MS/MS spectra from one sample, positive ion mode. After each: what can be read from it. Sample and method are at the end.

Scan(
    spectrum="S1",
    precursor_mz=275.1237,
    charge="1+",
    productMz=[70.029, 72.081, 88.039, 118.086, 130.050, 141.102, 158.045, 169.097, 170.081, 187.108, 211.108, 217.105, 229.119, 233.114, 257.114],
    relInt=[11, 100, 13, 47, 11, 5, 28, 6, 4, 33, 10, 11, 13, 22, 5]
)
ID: C11H19N2O6+; most likely C11H18N2O6 as [M+H]+. No structure assigned. Likely class: Carboxylic acids and derivatives. RT = 489 s.
Annotated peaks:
  m/z 233.114 C9H17N2O5+
  m/z 229.119 C10H17N2O4+
  m/z 211.108 C10H15N2O3+
  m/z 187.108 C8H15N2O3+
  m/z 170.081 C8H12NO3+
  m/z 169.097 C8H13N2O2+
  m/z 158.045 C6H8NO4+
  m/z 141.102 C7H13N2O+
  m/z 130.050 C5H8NO3+
  m/z 118.086 C5H12NO2+
  m/z 88.039 C3H6NO2+
  m/z 72.081 C4H10N+
  m/z 70.029 C3H4NO+

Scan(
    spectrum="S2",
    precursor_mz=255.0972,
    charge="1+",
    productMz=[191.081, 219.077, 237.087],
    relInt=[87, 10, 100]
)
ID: Composition C11H15N2O5+; not identified further. RT = 503 s.
Annotated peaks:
  m/z 237.087 C11H13N2O4+
  m/z 219.077 C11H11N2O3+
  m/z 191.081 C10H11N2O2+

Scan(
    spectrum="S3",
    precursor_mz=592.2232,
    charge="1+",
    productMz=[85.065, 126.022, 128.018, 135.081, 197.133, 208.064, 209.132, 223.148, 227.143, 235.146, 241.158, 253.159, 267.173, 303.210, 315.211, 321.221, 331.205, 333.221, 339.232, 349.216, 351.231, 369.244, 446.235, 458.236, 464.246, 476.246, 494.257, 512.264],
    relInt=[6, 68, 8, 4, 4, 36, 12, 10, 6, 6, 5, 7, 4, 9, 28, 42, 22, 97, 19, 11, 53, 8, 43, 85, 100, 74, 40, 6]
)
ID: Composition C26H42NO10S2+; not identified further. Likely class: Steroids and steroid derivatives. RT = 491 s.
Annotated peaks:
  m/z 494.257 C26H40NO6S+
  m/z 464.246 C25H38NO5S+
  m/z 446.235 C25H36NO4S+
  m/z 351.231 C24H31O2+
  m/z 349.216 C24H29O2+
  m/z 339.232 C23H31O2+
  m/z 333.221 C24H29O+
  m/z 331.205 C24H27O+
  m/z 321.221 C23H29O+
  m/z 315.211 C24H27+
  m/z 303.210 C23H27+
  m/z 253.159 C18H21O+
  m/z 241.158 C17H21O+
  m/z 227.143 C16H19O+
  m/z 223.148 C17H19+
  m/z 209.132 C16H17+
  m/z 208.064 C7H14NO4S+
  m/z 197.133 C15H17+
  m/z 135.081 C9H11O+
  m/z 126.022 C2H8NO3S+
  m/z 85.065 C5H9O+

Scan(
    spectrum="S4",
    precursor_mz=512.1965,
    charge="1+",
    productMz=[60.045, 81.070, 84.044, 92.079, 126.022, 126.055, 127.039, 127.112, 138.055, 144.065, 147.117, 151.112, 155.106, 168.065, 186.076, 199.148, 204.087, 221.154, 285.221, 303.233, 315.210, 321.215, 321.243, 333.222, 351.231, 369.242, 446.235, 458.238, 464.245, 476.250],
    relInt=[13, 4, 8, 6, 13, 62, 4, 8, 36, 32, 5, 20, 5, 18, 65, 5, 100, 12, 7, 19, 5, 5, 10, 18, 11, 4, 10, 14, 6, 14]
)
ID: Composition C20H34NO14+; not identified further. Likely class: Organooxygen compounds. RT = 482 s.
Annotated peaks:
  m/z 221.154 C14H21O2+
  m/z 204.087 C8H14NO5+
  m/z 199.148 C15H19+
  m/z 186.076 C8H12NO4+
  m/z 168.065 C8H10NO3+
  m/z 155.106 C9H15O2+
  m/z 151.112 C10H15O+
  m/z 147.117 C11H15+
  m/z 144.065 C6H10NO3+
  m/z 138.055 C7H8NO2+
  m/z 127.112 C8H15O+
  m/z 127.039 C6H7O3+
  m/z 126.055 C6H8NO2+
  m/z 84.044 C4H6NO+
  m/z 81.070 C6H9+
  m/z 60.045 C2H6NO+

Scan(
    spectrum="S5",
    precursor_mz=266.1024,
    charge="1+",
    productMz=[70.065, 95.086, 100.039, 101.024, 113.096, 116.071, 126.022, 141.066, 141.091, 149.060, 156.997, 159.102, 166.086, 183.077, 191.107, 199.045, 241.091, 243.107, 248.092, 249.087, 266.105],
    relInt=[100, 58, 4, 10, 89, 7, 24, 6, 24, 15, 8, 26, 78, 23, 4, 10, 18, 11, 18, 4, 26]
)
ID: Best formula C13H15NO5 as [M+H]+; not identified further. RT = 484 s.
Annotated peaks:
  m/z 266.105 C13H16NO5+ (precursor)
  m/z 248.092 C13H14NO4+
  m/z 191.107 C12H15O2+
  m/z 166.086 C9H12NO2+
  m/z 149.060 C9H9O2+
  m/z 141.091 C8H13O2+
  m/z 116.071 C5H10NO2+
  m/z 113.096 C7H13O+
  m/z 101.024 C4H5O3+
  m/z 100.039 C4H6NO2+
  m/z 95.086 C7H11+
  m/z 70.065 C4H8N+

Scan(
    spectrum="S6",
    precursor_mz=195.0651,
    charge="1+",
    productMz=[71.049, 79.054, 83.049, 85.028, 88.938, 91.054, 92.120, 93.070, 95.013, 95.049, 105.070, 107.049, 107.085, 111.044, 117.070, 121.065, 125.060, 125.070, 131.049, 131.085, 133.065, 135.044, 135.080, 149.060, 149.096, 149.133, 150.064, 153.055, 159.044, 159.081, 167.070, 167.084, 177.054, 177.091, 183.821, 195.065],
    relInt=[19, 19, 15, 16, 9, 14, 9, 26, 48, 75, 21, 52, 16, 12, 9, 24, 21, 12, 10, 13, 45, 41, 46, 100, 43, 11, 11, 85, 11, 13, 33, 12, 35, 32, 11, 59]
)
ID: Composition C10H11O4+; not identified further. RT = 483 s.
Annotated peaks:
  m/z 195.065 C10H11O4+ (precursor)
  m/z 177.054 C10H9O3+
  m/z 167.070 C9H11O3+
  m/z 159.044 C10H7O2+
  m/z 153.055 C8H9O3+
  m/z 149.060 C9H9O2+
  m/z 135.044 C8H7O2+
  m/z 133.065 C9H9O+
  m/z 131.049 C9H7O+
  m/z 125.060 C7H9O2+
  m/z 121.065 C8H9O+
  m/z 117.070 C9H9+
  m/z 111.044 C6H7O2+
  m/z 107.085 C8H11+
  m/z 107.049 C7H7O+
  m/z 105.070 C8H9+
  m/z 95.049 C6H7O+
  m/z 95.013 C5H3O2+
  m/z 93.070 C7H9+
  m/z 91.054 C7H7+
  m/z 85.028 C4H5O2+
  m/z 83.049 C5H7O+
  m/z 79.054 C6H7+
  m/z 71.049 C4H7O+

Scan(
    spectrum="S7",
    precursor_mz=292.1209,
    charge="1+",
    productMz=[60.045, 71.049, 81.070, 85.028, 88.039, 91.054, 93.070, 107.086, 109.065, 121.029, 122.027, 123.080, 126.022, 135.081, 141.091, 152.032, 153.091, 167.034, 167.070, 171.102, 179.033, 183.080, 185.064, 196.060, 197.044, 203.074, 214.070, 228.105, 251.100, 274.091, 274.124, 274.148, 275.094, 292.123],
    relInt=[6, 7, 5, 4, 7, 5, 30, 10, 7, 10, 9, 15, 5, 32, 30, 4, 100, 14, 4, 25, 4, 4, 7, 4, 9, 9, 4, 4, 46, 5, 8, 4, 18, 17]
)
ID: Composition C12H22NO5S+; not identified further. Likely class: Carboxylic acids and derivatives. RT = 496 s.
Annotated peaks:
  m/z 292.123 C12H22NO5S+ (precursor)
  m/z 275.094 C12H19O5S+
  m/z 228.105 C11H18NO2S+
  m/z 214.070 C9H12NO5+
  m/z 203.074 C9H15O3S+
  m/z 196.060 C9H10NO4+
  m/z 185.064 C9H13O2S+
  m/z 171.102 C9H15O3+
  m/z 167.070 C9H11O3+
  m/z 153.091 C9H13O2+
  m/z 141.091 C8H13O2+
  m/z 135.081 C9H11O+
  m/z 126.022 C2H8NO3S+
  m/z 123.080 C8H11O+
  m/z 122.027 C3H8NO2S+
  m/z 121.029 C7H5O2+
  m/z 109.065 C7H9O+
  m/z 107.086 C8H11+
  m/z 93.070 C7H9+
  m/z 91.054 C7H7+
  m/z 88.039 C3H6NO2+
  m/z 85.028 C4H5O2+
  m/z 81.070 C6H9+
  m/z 71.049 C4H7O+
  m/z 60.045 C2H6NO+

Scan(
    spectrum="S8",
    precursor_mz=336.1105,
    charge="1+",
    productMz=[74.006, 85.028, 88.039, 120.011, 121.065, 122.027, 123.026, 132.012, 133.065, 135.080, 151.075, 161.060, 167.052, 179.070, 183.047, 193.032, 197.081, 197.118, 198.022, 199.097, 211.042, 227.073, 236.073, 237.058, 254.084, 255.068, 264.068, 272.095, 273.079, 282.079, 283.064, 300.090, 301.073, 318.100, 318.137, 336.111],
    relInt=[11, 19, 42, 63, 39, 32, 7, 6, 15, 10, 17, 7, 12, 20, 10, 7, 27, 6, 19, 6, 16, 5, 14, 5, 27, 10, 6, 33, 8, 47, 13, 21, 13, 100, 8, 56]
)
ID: Best ion formula, uncertain: C13H22NO7S+. RT = 492 s.
Annotated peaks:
  m/z 336.111 C13H22NO7S+ (precursor)
  m/z 318.100 C13H20NO6S+
  m/z 301.073 C13H17O6S+
  m/z 300.090 C13H18NO5S+
  m/z 283.064 C13H15O5S+
  m/z 282.079 C13H16NO4S+
  m/z 273.079 C12H17O5S+
  m/z 272.095 C12H18NO4S+
  m/z 255.068 C12H15O4S+
  m/z 254.084 C12H16NO3S+
  m/z 237.058 C12H13O3S+
  m/z 236.073 C12H14NO2S+
  m/z 227.073 C11H15O3S+
  m/z 211.042 C10H11O3S+
  m/z 199.097 C10H15O4+
  m/z 197.118 C11H17O3+
  m/z 197.081 C10H13O4+
  m/z 193.032 C10H9O2S+
  m/z 183.047 C9H11O2S+
  m/z 179.070 C10H11O3+
  m/z 167.052 C9H11OS+
  m/z 161.060 C10H9O2+
  m/z 151.075 C9H11O2+
  m/z 135.080 C9H11O+
  m/z 133.065 C9H9O+
  m/z 132.012 C4H6NO2S+
  m/z 123.026 C7H7S+
  m/z 122.027 C3H8NO2S+
  m/z 121.065 C8H9O+
  m/z 120.011 C3H6NO2S+
  m/z 88.039 C3H6NO2+
  m/z 85.028 C4H5O2+
  m/z 74.006 C2H4NS+

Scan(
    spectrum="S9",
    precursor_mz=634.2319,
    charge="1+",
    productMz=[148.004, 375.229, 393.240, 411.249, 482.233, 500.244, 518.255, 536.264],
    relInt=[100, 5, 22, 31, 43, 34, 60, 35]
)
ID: C26H45NNaO11S2+; most likely C26H45NO11S2 as [M+Na]+. No structure assigned. Likely class: Steroids and steroid derivatives. RT = 482 s.
Annotated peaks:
  m/z 536.264 C26H43NNaO7S+
  m/z 518.255 C25H42O9S+•
  m/z 500.244 C25H40O8S+•
  m/z 482.233 C25H38O7S+•

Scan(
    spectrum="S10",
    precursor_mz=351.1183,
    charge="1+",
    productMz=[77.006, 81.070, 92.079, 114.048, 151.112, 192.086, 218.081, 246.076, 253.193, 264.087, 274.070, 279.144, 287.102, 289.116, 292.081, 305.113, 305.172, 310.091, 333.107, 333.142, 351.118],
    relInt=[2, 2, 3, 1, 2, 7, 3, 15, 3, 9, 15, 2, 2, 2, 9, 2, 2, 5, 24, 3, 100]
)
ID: Best ion formula, uncertain: C16H19N2O7+. RT = 485 s.
Annotated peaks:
  m/z 351.118 C16H19N2O7+ (precursor)
  m/z 333.107 C16H17N2O6+
  m/z 310.091 C14H16NO7+
  m/z 305.113 C15H17N2O5+
  m/z 292.081 C14H14NO6+
  m/z 287.102 C15H15N2O4+
  m/z 274.070 C14H12NO5+
  m/z 264.087 C13H14NO5+
  m/z 246.076 C13H12NO4+
  m/z 218.081 C12H12NO3+
  m/z 192.086 C7H14NO5+
  m/z 151.112 C10H15O+
  m/z 81.070 C6H9+

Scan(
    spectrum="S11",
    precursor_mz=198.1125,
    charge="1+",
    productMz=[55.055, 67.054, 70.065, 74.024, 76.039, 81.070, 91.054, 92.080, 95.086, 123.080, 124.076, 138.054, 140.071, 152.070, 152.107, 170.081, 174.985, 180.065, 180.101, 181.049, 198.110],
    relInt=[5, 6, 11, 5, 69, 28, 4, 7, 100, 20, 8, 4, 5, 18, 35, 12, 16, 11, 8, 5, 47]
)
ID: Composition C10H16NO3+; not identified further. Likely class: Carboxylic acids and derivatives. RT = 481 s.
Annotated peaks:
  m/z 180.101 C10H14NO2+
  m/z 170.081 C8H12NO3+
  m/z 152.107 C9H14NO+
  m/z 152.070 C8H10NO2+
  m/z 140.071 C7H10NO2+
  m/z 138.054 C7H8NO2+
  m/z 124.076 C7H10NO+
  m/z 123.080 C8H11O+
  m/z 95.086 C7H11+
  m/z 91.054 C7H7+
  m/z 81.070 C6H9+
  m/z 76.039 C2H6NO2+
  m/z 74.024 C2H4NO2+
  m/z 70.065 C4H8N+
  m/z 67.054 C5H7+
  m/z 55.055 C4H7+

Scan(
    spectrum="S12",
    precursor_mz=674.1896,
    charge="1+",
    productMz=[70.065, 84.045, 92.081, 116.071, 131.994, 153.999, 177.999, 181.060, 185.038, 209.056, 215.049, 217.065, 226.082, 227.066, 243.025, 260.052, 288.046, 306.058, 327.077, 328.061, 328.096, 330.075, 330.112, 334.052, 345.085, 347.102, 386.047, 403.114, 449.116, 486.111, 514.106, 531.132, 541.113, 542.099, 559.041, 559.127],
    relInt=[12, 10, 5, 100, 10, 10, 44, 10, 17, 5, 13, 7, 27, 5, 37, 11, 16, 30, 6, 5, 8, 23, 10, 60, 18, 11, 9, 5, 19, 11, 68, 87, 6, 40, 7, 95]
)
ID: C25H36N7O11S2+; most likely C25H35N7O11S2 as [M+H]+. No structure assigned. Likely class: Carboxylic acids and derivatives. RT = 481 s.
Annotated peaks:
  m/z 559.127 C20H27N6O9S2+
  m/z 542.099 C20H24N5O9S2+
  m/z 541.113 C23H21N6O8S+
  m/z 531.132 C19H27N6O8S2+
  m/z 514.106 C19H24N5O8S2+
  m/z 226.082 C9H12N3O4+
  m/z 181.060 C8H9N2O3+
  m/z 116.071 C5H10NO2+
  m/z 84.045 C4H6NO+
  m/z 70.065 C4H8N+

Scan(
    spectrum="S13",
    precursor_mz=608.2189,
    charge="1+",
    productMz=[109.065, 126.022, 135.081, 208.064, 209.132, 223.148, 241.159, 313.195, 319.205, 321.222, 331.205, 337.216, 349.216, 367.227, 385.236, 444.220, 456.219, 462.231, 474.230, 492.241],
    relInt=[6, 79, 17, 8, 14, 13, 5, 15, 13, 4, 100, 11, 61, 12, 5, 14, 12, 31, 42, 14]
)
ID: C26H42NO11S2+; most likely C26H41NO11S2 as [M+H]+. No structure assigned. Likely class: Steroids and steroid derivatives. RT = 488 s.
Annotated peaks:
  m/z 462.231 C25H36NO5S+
  m/z 444.220 C25H34NO4S+
  m/z 385.236 C24H33O4+
  m/z 367.227 C24H31O3+
  m/z 349.216 C24H29O2+
  m/z 337.216 C23H29O2+
  m/z 331.205 C24H27O+
  m/z 321.222 C23H29O+
  m/z 319.205 C23H27O+
  m/z 313.195 C24H25+
  m/z 241.159 C17H21O+
  m/z 223.148 C17H19+
  m/z 209.132 C16H17+
  m/z 208.064 C7H14NO4S+
  m/z 135.081 C9H11O+
  m/z 126.022 C2H8NO3S+
  m/z 109.065 C7H9O+

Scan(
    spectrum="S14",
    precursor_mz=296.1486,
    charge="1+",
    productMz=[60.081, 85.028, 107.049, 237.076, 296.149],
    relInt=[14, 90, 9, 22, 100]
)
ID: Composition C15H22NO5+; not identified further. Likely class: Fatty Acyls. RT = 497 s.
Annotated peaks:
  m/z 296.149 C15H22NO5+ (precursor)
  m/z 237.076 C12H13O5+
  m/z 107.049 C7H7O+
  m/z 85.028 C4H5O2+
  m/z 60.081 C3H10N+

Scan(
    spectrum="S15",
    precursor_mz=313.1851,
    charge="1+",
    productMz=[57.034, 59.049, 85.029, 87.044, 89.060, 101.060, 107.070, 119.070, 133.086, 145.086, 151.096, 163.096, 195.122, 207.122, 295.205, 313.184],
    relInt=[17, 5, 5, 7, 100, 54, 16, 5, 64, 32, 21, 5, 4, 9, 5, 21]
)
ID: C13H29O8+; most likely C13H28O8 as [M+H]+. No structure assigned. Likely class: Glycerolipids. RT = 489 s.
Structure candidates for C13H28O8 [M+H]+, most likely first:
  OCCOCCOCCOCC(O)COCCOCCO (in silico): 13%
  OCCOCCOCCOCC(CO)OCCOCCO: 8%
  OCCOCCOCC(COCCO)OCCOCCO: 4%
  pentaerythritol ethoxylate (3/4 EO/OH), OCCOCC(COCCO)(COCCO)COCCO: 3%
  none of these: 72%
Annotated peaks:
  m/z 313.184 C13H29O8+ (precursor)
  m/z 207.122 C9H19O5+
  m/z 195.122 C8H19O5+
  m/z 163.096 C7H15O4+
  m/z 151.096 C6H15O4+
  m/z 145.086 C7H13O3+
  m/z 133.086 C6H13O3+
  m/z 119.070 C5H11O3+
  m/z 107.070 C4H11O3+
  m/z 101.060 C5H9O2+
  m/z 89.060 C4H9O2+
  m/z 87.044 C4H7O2+
  m/z 85.029 C4H5O2+
  m/z 59.049 C3H7O+
  m/z 57.034 C3H5O+

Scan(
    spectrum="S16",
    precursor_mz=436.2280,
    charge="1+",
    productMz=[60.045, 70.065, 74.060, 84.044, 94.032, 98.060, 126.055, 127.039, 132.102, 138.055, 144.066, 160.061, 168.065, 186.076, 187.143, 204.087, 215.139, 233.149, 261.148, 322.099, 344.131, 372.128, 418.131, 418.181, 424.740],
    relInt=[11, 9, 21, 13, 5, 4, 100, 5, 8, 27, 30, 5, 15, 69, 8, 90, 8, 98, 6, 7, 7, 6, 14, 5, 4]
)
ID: C18H34N3O9+; most likely C18H33N3O9 as [M+H]+. No structure assigned. Likely class: Organooxygen compounds. RT = 483 s.
Structure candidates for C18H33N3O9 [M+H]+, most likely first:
  CC(=O)NC1C(OC(C)C(N)C(=O)NC(CC(C)C)C(=O)O)OC(CO)C(O)C1O (in silico): 10%
  CCC(C)C(NC(=O)C(N)C(C)OC1OC(CO)C(O)C(O)C1NC(C)=O)C(=O)O (in silico): 6%
  none of these: 84%
Annotated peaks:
  m/z 261.148 C16H21O3+
  m/z 233.149 C10H21N2O4+
  m/z 215.139 C10H19N2O3+
  m/z 204.087 C8H14NO5+
  m/z 187.143 C9H19N2O2+
  m/z 186.076 C8H12NO4+
  m/z 168.065 C8H10NO3+
  m/z 160.061 C6H10NO4+
  m/z 144.066 C6H10NO3+
  m/z 138.055 C7H8NO2+
  m/z 132.102 C6H14NO2+
  m/z 127.039 C6H7O3+
  m/z 126.055 C6H8NO2+
  m/z 98.060 C5H8NO+
  m/z 84.044 C4H6NO+
  m/z 74.060 C3H8NO+
  m/z 70.065 C4H8N+
  m/z 60.045 C2H6NO+

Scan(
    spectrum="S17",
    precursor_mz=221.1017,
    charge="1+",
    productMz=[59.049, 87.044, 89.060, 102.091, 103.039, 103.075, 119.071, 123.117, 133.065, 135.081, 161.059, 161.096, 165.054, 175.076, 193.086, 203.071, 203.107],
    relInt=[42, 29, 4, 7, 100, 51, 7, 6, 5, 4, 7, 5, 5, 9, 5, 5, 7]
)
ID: Composition C9H17O6+; not identified further. RT = 495 s.
Annotated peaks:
  m/z 119.071 C5H11O3+
  m/z 103.075 C5H11O2+
  m/z 103.039 C4H7O3+
  m/z 89.060 C4H9O2+
  m/z 87.044 C4H7O2+
  m/z 59.049 C3H7O+

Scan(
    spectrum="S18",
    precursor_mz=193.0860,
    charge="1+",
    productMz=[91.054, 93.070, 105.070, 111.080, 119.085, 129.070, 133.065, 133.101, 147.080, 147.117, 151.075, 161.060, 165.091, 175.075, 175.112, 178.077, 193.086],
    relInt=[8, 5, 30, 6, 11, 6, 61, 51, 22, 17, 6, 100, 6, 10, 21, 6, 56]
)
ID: Composition C11H13O3+; not identified further. RT = 501 s.
Annotated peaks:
  m/z 193.086 C11H13O3+ (precursor)
  m/z 175.075 C11H11O2+
  m/z 165.091 C10H13O2+
  m/z 161.060 C10H9O2+
  m/z 151.075 C9H11O2+
  m/z 147.080 C10H11O+
  m/z 133.065 C9H9O+
  m/z 129.070 C10H9+
  m/z 119.085 C9H11+
  m/z 111.080 C7H11O+
  m/z 105.070 C8H9+
  m/z 93.070 C7H9+
  m/z 91.054 C7H7+

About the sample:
Organism: Homo sapiens
Material: meconium
Method: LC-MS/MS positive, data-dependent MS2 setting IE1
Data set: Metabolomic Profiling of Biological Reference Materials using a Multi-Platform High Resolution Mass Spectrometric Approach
